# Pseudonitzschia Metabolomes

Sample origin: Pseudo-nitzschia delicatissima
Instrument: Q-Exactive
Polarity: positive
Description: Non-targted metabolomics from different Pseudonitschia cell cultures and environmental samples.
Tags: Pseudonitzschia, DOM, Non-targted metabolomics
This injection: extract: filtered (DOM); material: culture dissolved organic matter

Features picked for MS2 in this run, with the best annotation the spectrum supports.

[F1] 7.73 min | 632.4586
75.0443|5.2 [C3H7O2+],87.0442|9.3 [C4H7O2+],89.0599|58.7 [C4H9O2+],99.0806|6.1 [C6H11O+],101.0599|28.4 [C5H9O2+],103.0755|100.0 [C5H11O2+],115.0755|21.5 [C6H11O2+],117.0911|38.3 [C6H13O2+],131.0703|5.7 [C6H11O3+],133.0861|25.3 [C6H13O3+],147.1018|27.6 [C7H15O3+],161.1176|41.3 [C8H17O3+],175.1329|11.5 [C9H19O3+],191.1276|5.7 [C9H19O4+],205.1443|12.7 [C10H21O4+],219.1598|12.0 [C11H23O4+],447.3489|11.8
-> C30H66NO12+; most likely C30H62O12 as [M+NH4]+. No structure assigned. Class: Organooxygen compounds. (p = 0.99)

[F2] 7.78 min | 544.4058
83.0858|7.2 [C6H11+],87.0442|7.5 [C4H7O2+],87.0807|4.2 [C5H11O+],89.0599|23.5 [C4H9O2+],99.0807|4.2 [C6H11O+],101.0599|16.6 [C5H9O2+],101.0962|5.1 [C6H13O+],103.0755|100.0 [C5H11O2+],115.0755|16.3 [C6H11O2+],117.0911|69.8 [C6H13O2+],131.0706|14.3 [C6H11O3+],133.0860|15.9 [C6H13O3+],145.0862|4.4 [C7H13O3+],161.1176|49.2 [C8H17O3+],175.1331|22.4 [C9H19O3+],177.1125|5.1 [C8H17O4+],219.1596|24.0 [C11H23O4+],233.1749|7.0 [C12H25O4+],277.2004|5.3 [C14H29O5+],371.2284|5.3 [C16H35O9+],447.3473|12.4,527.3801|6.0 [C26H55O10+ (loss of NH3)]
-> C26H58NO10+; most likely C26H54O10 as [M+NH4]+. No structure assigned. (p = 0.98).
Possible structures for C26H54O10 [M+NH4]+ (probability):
CC(O)COC(C)COC(C)COC(C)COC(C)COC(C)COC(C)COC(C)COCCO (in silico) 15%
CCOCC(O)COC(C)COC(C)COC(C)COC(C)COC(C)COC(C)COC(C)CO 5%
CC(CO)OCC(C)OCC(C)OCC(C)OCC(C)OCC(C)OCC(C)OCC(C)OCCO (in silico) 5%
none of these 75%

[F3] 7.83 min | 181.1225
79.0544|1.1 [C6H7+],81.0701|1.9 [C6H9+],93.0699|4.5 [C7H9+ (loss of C4H8O2)],95.0856|5.7 [C7H11+ (loss of C4H6O2)],107.0492|1.2 [C7H7O+ (loss of C4H10O)],107.0856|10.2 [C8H11+ (loss of C3H6O2)],109.1012|0.9 [C8H13+ (loss of C3H4O2)],119.0856|1.7 [C9H11+ (loss of C2H6O2)],121.0650|1.4 [C8H9O+ (loss of C3H8O)],121.1012|11.9 [C9H13+ (loss of C2H4O2)],123.0805|2.1 [C8H11O+ (loss of C3H6O)],125.0598|1.9 [C7H9O2+ (loss of C4H8)],135.1169|21.6 [C10H15+ (loss of CH2O2)],137.1325|0.9 [C10H17+ (loss of CO2)],139.0754|3.6 [C8H11O2+ (loss of C3H6)],145.1013|5.5 [C11H13+ (loss of 2 H2O)],153.1275|1.3 [C10H17O+ (loss of CO)],163.1119|18.9 [C11H15O+ (loss of H2O)],181.1224|100.0 [C11H17O2+ (precursor)]
-> Neutral formula C11H16O2 ([M+H]+); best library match Dihydroactinidiolide, SMILES C1=C2C(C)(C)CCCC2(C)OC1=O.

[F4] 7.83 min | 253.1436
95.0856|10.5 [C7H11+],99.0442|19.6 [C5H7O2+],105.0700|12.4 [C8H9+],107.0857|27.6 [C8H11+],109.0649|8.4 [C7H9O+],109.1012|8.9 [C8H13+],119.0856|14.8 [C9H11+],121.1012|10.9 [C9H13+],123.0806|28.1 [C8H11O+],133.1012|22.7 [C10H13+],135.0805|21.6 [C9H11O+],147.1169|28.1 [C11H15+],149.0965|8.8 [C10H13O+],151.1118|8.8 [C10H15O+],159.0803|8.7 [C11H11O+ (loss of C3H10O3)],175.1120|47.6 [C12H15O+ (loss of C2H6O3)],175.1482|16.3 [C13H19+ (loss of CH2O4)],177.0913|23.2 [C11H13O2+ (loss of C3H8O2)],179.1068|12.5 [C11H15O2+ (loss of C3H6O2)],189.1278|8.4 [C13H17O+ (loss of CH2O2 + H2O)],193.1226|36.3 [C12H17O2+ (loss of C2H4O2)],193.1590|16.3,195.1019|20.0 [C11H15O3+ (loss of C3H6O)],217.1228|54.7 [C14H17O2+ (loss of 2 H2O)],221.1172|10.3 [C13H17O3+ (loss of CH4O)],235.1333|100.0 [C14H19O3+ (loss of H2O)],235.1689|30.5,253.1433|31.1 [C14H21O4+ (precursor)]
-> C14H21O4+; most likely C14H20O4 as [M+H]+. No structure assigned. (p = 0.83)

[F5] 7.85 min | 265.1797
81.0701|7.7 [C6H9+],93.0701|6.5 [C7H9+],95.0856|8.2 [C7H11+],97.0648|5.7 [C6H9O+],105.0700|11.4 [C8H9+],107.0857|12.1 [C8H11+],119.0857|8.5 [C9H11+],121.1013|6.5 [C9H13+],131.0857|19.1 [C10H11+],133.1013|13.6 [C10H13+],135.0805|13.7 [C9H11O+],145.1013|25.3 [C11H13+],147.1171|8.1 [C11H15+],149.0963|6.8 [C10H13O+],159.1173|7.0 [C12H15+],173.0963|6.4,173.1327|6.5 [C13H17+ (loss of C3H8O3)],177.0911|6.2 [C11H13O2+ (loss of C5H12O)],187.1484|51.7 [C14H19+ (loss of C2H6O3)],189.1276|9.1 [C13H17O+ (loss of C3H8O2)],191.1066|7.0 [C12H15O2+ (loss of C4H10O)],191.1432|11.3 [C13H19O+ (loss of C3H6O2)],205.1227|7.3 [C13H17O2+ (loss of C3H8O)],205.1590|27.4 [C14H21O+ (loss of C2H4O2)],215.1433|13.4 [C15H19O+ (loss of CH6O2)],233.1539|18.2 [C15H21O2+ (loss of CH4O)],247.1699|8.6 [C16H23O2+ (loss of H2O)],265.1796|100.0 [C16H25O3+ (precursor)]
-> Composition C16H25O3+; not identified further. (p = 1.00)

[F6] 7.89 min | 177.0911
131.0857|14.0 [C10H11+ (loss of CH2O2)],159.0807|100.0 [C11H11O+ (loss of H2O)],177.0912|78.0 [C11H13O2+ (precursor)]
-> Composition C11H13O2+; not identified further. (p = 1.00)

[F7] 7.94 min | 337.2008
81.0701|3.6 [C6H9+],83.0493|4.6 [C5H7O+],97.0286|19.7 [C5H5O2+],109.0649|7.3 [C7H9O+],115.0392|3.1 [C5H7O3+],123.0805|4.0 [C8H11O+],129.0548|4.2 [C6H9O3+],141.0911|9.3 [C8H13O2+],151.0756|25.1 [C9H11O2+],157.0863|7.8 [C8H13O3+],161.0962|2.9 [C11H13O+],175.1116|4.1 [C12H15O+],189.1275|8.1 [C13H17O+],207.1383|13.6 [C13H19O2+],217.1233|4.0 [C14H17O2+],235.1331|71.2 [C14H19O3+],305.1743|8.4 [C18H25O4+ (loss of CH4O)],319.1901|4.0 [C19H27O4+ (loss of H2O)],337.2004|100.0 [C19H29O5+ (precursor)]
-> Composition C19H29O5+; not identified further. (p = 1.00)

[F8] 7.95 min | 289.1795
83.0494|13.2 [C5H7O+],93.0700|43.8 [C7H9+],95.0492|10.2 [C6H7O+],95.0856|44.1 [C7H11+],107.0856|14.5 [C8H11+],109.0649|15.4 [C7H9O+],111.0805|24.3 [C7H11O+],119.0856|14.2 [C9H11+],121.0649|60.6 [C8H9O+],121.1012|10.7 [C9H13+],135.0805|51.9 [C9H11O+],137.0962|100.0 [C9H13O+],145.1013|16.8 [C11H13+],147.0805|9.2 [C10H11O+],149.0964|18.7 [C10H13O+],153.0912|46.0 [C9H13O2+],159.1172|9.7 [C12H15+],163.1121|10.1 [C11H15O+],171.1171|8.5 [C13H15+],173.0962|10.0 [C12H13O+],187.1121|16.7 [C13H15O+],205.1226|50.2 [C13H17O2+ (loss of C5H8O)],211.1486|9.1 [C16H19+ (loss of C2H6O3)],213.1275|9.4 [C15H17O+ (loss of C3H8O2)],229.1588|22.9 [C16H21O+ (loss of C2H4O2)],231.1382|15.6 [C15H19O2+ (loss of C3H6O)],271.1692|20.4 [C18H23O2+ (loss of H2O)],289.1801|24.1 [C18H25O3+ (precursor)]
-> Composition C18H25O3+; not identified further. (p = 1.00)

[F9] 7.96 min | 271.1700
93.0700|54.1 [C7H9+],105.0702|20.1 [C8H9+],107.0856|28.2 [C8H11+],109.0649|29.1 [C7H9O+],109.1013|17.9 [C8H13+],119.0858|27.4 [C9H11+],123.0806|19.1 [C8H11O+],133.1013|31.3 [C10H13+],135.0805|82.6 [C9H11O+],137.0963|40.2 [C9H13O+],141.0914|23.2 [C8H13O2+],145.1017|20.1 [C11H13+],147.0811|19.9 [C10H11O+],149.0964|70.0 [C10H13O+],161.0965|38.3 [C11H13O+],169.1010|20.8 [C13H13+],171.1169|23.2 [C13H15+],173.0965|46.0 [C12H13O+ (loss of C6H10O)],175.1121|22.0 [C12H15O+ (loss of C6H8O)],187.1119|45.8 [C13H15O+ (loss of C5H8O)],193.1228|36.2 [C12H17O2+ (loss of C6H6)],211.1328|30.9,211.1516|21.2,213.1275|39.6 [C15H17O+ (loss of C3H6O)],229.1589|51.6 [C16H21O+ (loss of C2H2O)],239.1281|24.2,253.1598|22.8 [C18H21O+ (loss of H2O)],271.1690|100.0 [C18H23O2+ (precursor)]
-> Composition C18H23O2+; not identified further. (p = 0.99)

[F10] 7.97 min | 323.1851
81.0701|9.8 [C6H9+],109.0649|8.7 [C7H9O+],119.0857|14.2 [C9H11+],121.1013|12.0 [C9H13+],133.1010|8.7 [C10H13+],137.0961|9.8 [C9H13O+],147.0802|9.0 [C10H11O+],147.1170|8.8 [C11H15+],149.0967|9.5 [C10H13O+],151.0756|9.6 [C9H11O2+],157.1013|10.6 [C12H13+],159.1169|9.6 [C12H15+],161.0966|11.4 [C11H13O+],171.1168|8.9 [C13H15+],175.1119|10.0 [C12H15O+],203.1067|11.9 [C13H15O2+],217.1229|11.9 [C14H17O2+],245.1172|12.4 [C15H17O3+ (loss of C3H10O2)],245.1539|14.1 [C16H21O2+ (loss of C2H6O3)],259.1328|8.8 [C16H19O3+ (loss of C2H8O2)],265.1776|9.3,273.1122|8.9,273.1482|9.4 [C17H21O3+ (loss of CH6O2)],287.1637|10.6 [C18H23O3+ (loss of 2 H2O)],291.1209|9.8,291.1573|11.5,305.1740|14.3 [C18H25O4+ (loss of H2O)],323.1831|100.0 [C18H27O5+ (precursor)]
-> C18H27O5+; most likely C18H26O5 as [M+H]+. No structure assigned. (p = 0.72)

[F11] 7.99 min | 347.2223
81.0702|33.0 [C6H9+],83.0494|63.8 [C5H7O+],85.0649|100.0 [C5H9O+],95.0492|86.4 [C6H7O+],107.0855|41.6 [C8H11+],109.0648|57.7 [C7H9O+],111.0440|40.4 [C6H7O2+],113.0597|98.0 [C6H9O2+],119.0854|47.2 [C9H11+],131.0856|33.9 [C10H11+],133.1015|53.0 [C10H13+],135.0805|32.3 [C9H11O+],137.0964|35.3 [C9H13O+],145.1017|38.4 [C11H13+],147.0804|37.7 [C10H11O+],149.0961|51.8 [C10H13O+],159.1170|40.4 [C12H15+],160.0759|68.9,161.0963|39.6 [C11H13O+],173.1325|37.0 [C13H17+],177.0914|51.5 [C11H13O2+],185.1325|32.5 [C14H17+],187.1114|35.3 [C13H15O+],189.1277|48.6 [C13H17O+],203.1431|72.2 [C14H19O+],231.1387|34.8 [C15H19O2+],233.1539|56.5 [C15H21O2+],315.1959|52.0 [C20H27O3+ (loss of CH4O)]
-> Composition C21H31O4+; not identified further. (p = 0.99)

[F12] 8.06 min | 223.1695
81.0701|16.9 [C6H9+],85.0286|20.4 [C4H5O2+],93.0700|15.6 [C7H9+],95.0857|13.4 [C7H11+],97.0649|12.6 [C6H9O+],105.0700|10.7 [C8H9+],107.0856|30.3 [C8H11+],109.1013|13.4 [C8H13+],119.0857|18.2 [C9H11+],121.1013|25.9 [C9H13+],133.1014|10.0 [C10H13+ (loss of C4H10O2)],135.0805|9.9 [C9H11O+ (loss of C5H12O)],135.1169|15.5 [C10H15+ (loss of C4H8O2)],137.0963|10.7 [C9H13O+ (loss of C5H10O)],145.1014|30.0 [C11H13+ (loss of C3H10O2)],147.1170|17.7 [C11H15+ (loss of C3H8O2)],149.0237|21.1,149.0964|21.5 [C10H13O+ (loss of C4H10O)],159.1171|15.2 [C12H15+ (loss of C2H8O2)],161.1328|36.8 [C12H17+ (loss of C2H6O2)],163.1120|25.2 [C11H15O+ (loss of C3H8O)],163.1484|93.0 [C12H19+ (loss of C2H4O2)],177.1277|26.0 [C12H17O+ (loss of C2H6O)],187.1484|30.4 [C14H19+ (loss of 2 H2O)],191.1069|14.1,205.1234|17.4,205.1590|100.0 [C14H21O+ (loss of H2O)],223.1682|38.2 [C14H23O2+ (precursor)]
-> Composition C14H23O2+; not identified further. (p = 1.00)

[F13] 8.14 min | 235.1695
81.0702|4.3 [C6H9+],83.0493|4.7 [C5H7O+],95.0493|4.3 [C6H7O+],105.0700|4.5 [C8H9+],107.0857|5.3 [C8H11+],109.0648|4.0 [C7H9O+],119.0857|10.0 [C9H11+],125.0598|14.9 [C7H9O2+],129.0700|4.2 [C10H9+],133.1014|10.0 [C10H13+],135.0806|14.2 [C9H11O+],137.0599|4.6 [C8H9O2+ (loss of C7H14)],137.0964|4.7 [C9H13O+ (loss of C6H10O)],143.0859|5.3,147.0805|4.4 [C10H11O+ (loss of C5H12O)],147.1171|3.8 [C11H15+ (loss of C4H8O2)],149.0964|9.0 [C10H13O+ (loss of C5H10O)],151.1120|4.1 [C10H15O+ (loss of C5H8O)],157.1014|3.9 [C12H13+ (loss of C3H10O2)],161.0964|22.0 [C11H13O+ (loss of C4H10O)],163.1119|8.8 [C11H15O+ (loss of C4H8O)],175.1120|5.8 [C12H15O+ (loss of C3H8O)],175.1484|3.8 [C13H19+ (loss of C2H4O2)],179.1069|67.6 [C11H15O2+ (loss of C4H8)],189.1640|4.7 [C14H21+ (loss of CH2O2)],203.1067|3.8,217.1592|32.0 [C15H21O+ (loss of H2O)],235.1696|100.0 [C15H23O2+ (precursor)]
-> C15H23O2+; most likely C15H22O2 as [M+H]+. No structure assigned. (p = 0.85)

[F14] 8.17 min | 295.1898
79.0544|50.4 [C6H7+],81.0702|100.0 [C6H9+],91.0543|48.8 [C7H7+],93.0700|63.8 [C7H9+],95.0857|76.2 [C7H11+],105.0700|49.1 [C8H9+],107.0857|48.4 [C8H11+],117.0701|36.6 [C9H9+],119.0857|61.5 [C9H11+],121.0649|61.0 [C8H9O+],121.1013|36.4 [C9H13+],131.0857|59.7 [C10H11+],133.1013|55.8 [C10H13+],135.0806|36.1 [C9H11O+],143.0857|55.8 [C11H11+],145.1014|39.3 [C11H13+],147.0807|50.2 [C10H11O+],157.1014|52.9 [C12H13+],161.0965|72.6 [C11H13O+],183.1173|36.5 [C14H15+],185.1328|60.9 [C14H17+],199.1484|62.7 [C15H19+ (loss of C2H8O4)],203.1068|35.8,209.1338|41.5,227.1432|68.5 [C16H19O+ (loss of CH8O3)],245.1542|80.4 [C16H21O2+ (loss of CH6O2)],277.1798|41.1 [C17H25O3+ (loss of H2O)],295.1886|45.8 [C17H27O4+ (precursor)]
-> Composition C17H27O4+; not identified further. (p = 0.99)

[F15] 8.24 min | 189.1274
83.0857|3.0 [C6H11+],91.0543|4.6 [C7H7+ (loss of C6H10O)],93.0699|2.7 [C7H9+ (loss of C6H8O)],105.0701|9.1 [C8H9+ (loss of C5H8O)],107.0857|2.2 [C8H11+ (loss of C5H6O)],111.0806|2.1 [C7H11O+ (loss of C6H6)],117.0699|2.7 [C9H9+ (loss of C4H8O)],119.0856|15.7 [C9H11+ (loss of C4H6O)],129.0698|3.6 [C10H9+ (loss of C3H8O)],131.0857|8.8 [C10H11+ (loss of C3H6O)],133.0648|2.2 [C9H9O+ (loss of C4H8)],133.1011|5.5 [C10H13+ (loss of C3H4O)],143.0856|8.8 [C11H11+ (loss of C2H6O)],145.1014|12.9 [C11H13+ (loss of C2H4O)],146.1091|2.6,147.0806|21.4 [C10H11O+ (loss of C3H6)],147.1169|45.1 [C11H15+ (loss of C2H2O)],156.0937|11.4 [C12H12+•],159.1167|2.8 [C12H15+ (loss of CH2O)],160.0883|2.1,161.0963|12.0 [C11H13O+ (loss of C2H4)],161.1327|6.4 [C12H17+ (loss of CO)],171.0807|3.7,171.1169|26.9 [C13H15+ (loss of H2O)],174.1040|9.9 [C12H14O+•],189.1275|100.0 [C13H17O+ (precursor)]
-> Composition C13H17O+; not identified further. (p = 1.00)

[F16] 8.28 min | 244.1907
81.0700|7.3 [C6H9+],83.0857|6.2 [C6H11+],93.0699|9.6 [C7H9+],95.0856|4.8 [C7H11+],107.0856|43.5 [C8H11+],109.1013|18.0 [C8H13+],121.1012|12.5 [C9H13+],123.0806|38.0 [C8H11O+],123.1171|4.2 [C9H15+],133.1013|5.1 [C10H13+],149.0964|41.5 [C10H13O+ (loss of C3H13NO2)],149.1327|24.0 [C11H17+ (loss of C2H9NO3)],151.1120|35.9 [C10H15O+ (loss of C3H11NO2)],156.1385|6.9 [C9H18NO+ (loss of C4H8O2)],159.1169|5.2 [C12H15+ (loss of CH11NO3)],166.1593|19.3 [C11H20N+ (loss of C2H6O3)],167.1069|36.8 [C10H15O2+ (loss of C3H11NO)],167.1434|12.7 [C11H19O+ (loss of C2H7NO2)],177.0914|11.5,184.1334|13.6 [C10H18NO2+ (loss of C3H8O)],184.1694|4.2 [C11H22NO+ (loss of C2H4O2)],195.1019|30.8,212.1322|12.8,212.1648|100.0 [C12H22NO2+ (loss of CH4O)],213.1124|75.1,227.1281|46.5
-> Composition C13H26NO3+; not identified further. (p = 1.00)

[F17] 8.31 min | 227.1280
81.0701|12.1 [C6H9+],83.0493|23.1 [C5H7O+],90.9768|12.7,93.0701|19.3 [C7H9+],95.0857|13.8 [C7H11+],107.0857|71.4 [C8H11+],109.1013|37.1 [C8H13+],111.0806|18.2 [C7H11O+],121.1013|49.0 [C9H13+],123.0807|22.6 [C8H11O+],131.0857|12.4 [C10H11+ (loss of C2H8O4)],133.1011|12.4 [C10H13+ (loss of C2H6O4)],135.0806|23.1 [C9H11O+ (loss of C3H8O3)],139.0755|11.4 [C8H11O2+ (loss of C4H8O2)],139.1118|11.3 [C9H15O+ (loss of C3H4O3)],143.0857|17.0 [C11H11+ (loss of CH8O4)],145.0229|19.0,149.0963|100.0 [C10H13O+ (loss of C2H6O3)],151.1120|21.8 [C10H15O+ (loss of C2H4O3)],153.0911|26.2 [C9H13O2+ (loss of C3H6O2)],167.1070|64.7 [C10H15O2+ (loss of C2H4O2)],171.1172|10.7,177.0912|28.8 [C11H13O2+ (loss of CH6O2)],183.1171|11.4,189.1273|10.4,195.1018|73.7 [C11H15O3+ (loss of CH4O)],209.1333|12.1,213.1118|9.8 [C11H17O4+ (loss of CH2)]
-> Composition C12H19O4+; not identified further. (p = 1.00)

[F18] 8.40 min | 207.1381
81.0701|8.0 [C6H9+],85.0286|5.7 [C4H5O2+],91.0543|6.1 [C7H7+],93.0700|7.8 [C7H9+],95.0493|55.8 [C6H7O+],95.0857|7.8 [C7H11+],105.0700|11.7 [C8H9+],107.0857|18.3 [C8H11+],109.0650|10.0 [C7H9O+ (loss of C6H10O)],109.1014|7.7 [C8H13+ (loss of C5H6O2)],119.0857|21.7 [C9H11+ (loss of C4H8O2)],121.0649|6.2 [C8H9O+ (loss of C5H10O)],121.1012|10.8 [C9H13+ (loss of C4H6O2)],123.0804|9.1 [C8H11O+ (loss of C5H8O)],123.1169|7.9 [C9H15+ (loss of C4H4O2)],133.1015|13.0 [C10H13+ (loss of C3H6O2)],147.0808|14.2 [C10H11O+ (loss of C3H8O)],147.1170|24.6 [C11H15+ (loss of C2H4O2)],149.0963|18.3 [C10H13O+ (loss of C3H6O)],151.0757|15.7 [C9H11O2+ (loss of C4H8)],161.1326|14.0 [C12H17+ (loss of CH2O2)],163.1122|5.9 [C11H15O+ (loss of C2H4O)],165.1277|15.2 [C11H17O+ (loss of C2H2O)],171.1170|13.2 [C13H15+ (loss of 2 H2O)],175.0758|11.2,189.1277|23.5 [C13H17O+ (loss of H2O)],189.1639|7.7,207.1383|100.0 [C13H19O2+ (precursor)]
-> Composition C13H19O2+; not identified further. (p = 1.00)

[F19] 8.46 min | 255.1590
95.0856|5.5 [C7H11+],109.1013|14.6 [C8H13+],125.0962|4.0 [C8H13O+],135.0805|5.2 [C9H11O+],137.0963|6.5 [C9H13O+],139.0755|11.7 [C8H11O2+],149.1328|10.5 [C11H17+],151.1484|9.3 [C11H19+],167.1431|8.1 [C11H19O+ (loss of C3H4O3)],191.1434|4.4 [C13H19O+ (loss of CH2O2 + H2O)],195.1382|100.0 [C12H19O2+ (loss of C2H4O2)],255.1586|13.4 [C14H23O4+ (precursor)]
-> Composition C14H23O4+; not identified further. (p = 0.99)

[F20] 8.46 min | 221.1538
81.0702|8.1 [C6H9+],91.0543|12.9 [C7H7+],93.0701|10.8 [C7H9+],95.0856|18.7 [C7H11+],105.0700|22.5 [C8H9+],107.0493|11.2 [C7H7O+],107.0856|9.0 [C8H11+],109.0651|7.8 [C7H9O+],117.0700|24.2 [C9H9+],119.0857|27.0 [C9H11+],121.1013|7.1 [C9H13+],131.0856|9.7 [C10H11+ (loss of C4H10O2)],133.0648|10.3 [C9H9O+ (loss of C5H12O)],133.1013|23.3 [C10H13+ (loss of C4H8O2)],135.0806|8.6 [C9H11O+ (loss of C5H10O)],143.0858|26.1 [C11H11+ (loss of C3H10O2)],145.1014|14.8 [C11H13+ (loss of C3H8O2)],147.0807|21.7 [C10H11O+ (loss of C4H10O)],157.1016|8.7 [C12H13+ (loss of C2H8O2)],159.1172|28.1 [C12H15+ (loss of C2H6O2)],161.0964|40.6 [C11H13O+ (loss of C3H8O)],161.1328|46.9 [C12H17+ (loss of C2H4O2)],175.1485|23.8 [C13H19+ (loss of CH2O2)],177.1276|15.8 [C12H17O+ (loss of C2H4O)],179.1436|10.2 [C12H19O+ (loss of C2H2O)],185.1328|21.9 [C14H17+ (loss of 2 H2O)],203.1434|100.0 [C14H19O+ (loss of H2O)],221.1542|68.3 [C14H21O2+ (precursor)]
-> Composition C14H21O2+; not identified further. (p = 0.99)

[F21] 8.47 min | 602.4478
87.0806|4.2 [C5H11O+],89.0598|5.7 [C4H9O2+],101.0600|14.0 [C5H9O2+],103.0755|100.0 [C5H11O2+],111.1168|4.9 [C8H15+],115.0755|15.4 [C6H11O2+],117.0911|51.7 [C6H13O2+],131.0702|17.1 [C6H11O3+],133.0861|4.6 [C6H13O3+],145.0862|5.7 [C7H13O3+],161.1175|45.9 [C8H17O3+],175.1330|16.7 [C9H19O3+],219.1594|21.1 [C11H23O4+],233.1743|6.9 [C12H25O4+],277.2015|4.9 [C14H29O5+],447.3463|11.2
-> C29H64NO11+; most likely C29H60O11 as [M+NH4]+. No structure assigned. (p = 0.98)

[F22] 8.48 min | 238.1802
79.0544|7.1 [C6H7+],81.0700|20.9 [C6H9+],85.0285|4.7 [C4H5O2+],93.0699|8.1 [C7H9+],95.0855|7.6 [C7H11+],100.0757|4.6 [C5H10NO+],102.0550|6.9 [C4H8NO2+],105.0699|6.5 [C8H9+],107.0855|9.6 [C8H11+],111.0805|80.6 [C7H11O+],119.0856|32.2 [C9H11+],121.1012|4.8 [C9H13+],123.1168|4.3 [C9H15+],135.1168|10.1 [C10H15+],137.1325|5.7 [C10H17+],147.0805|6.5,147.1169|7.5 [C11H15+ (loss of C3H9NO2)],150.0914|5.9 [C9H12NO+ (loss of C5H12O)],161.1326|32.1 [C12H17+ (loss of C2H7NO2)],163.1118|19.7 [C11H15O+ (loss of C3H9NO)],164.1071|16.7 [C10H14NO+ (loss of C4H10O)],177.1275|4.9 [C12H17O+ (loss of C2H7NO)],179.1431|5.3 [C12H19O+ (loss of C2H5NO)],180.1383|4.5 [C11H18NO+ (loss of C3H6O)],189.1274|20.5 [C13H17O+ (loss of CH7NO)],206.1541|38.7 [C13H20NO+ (loss of CH4O)],221.1539|11.6 [C14H21O2+ (loss of NH3)],238.1803|100.0 [C14H24NO2+ (precursor)]
-> Composition C14H24NO2+; not identified further. (p = 0.95)
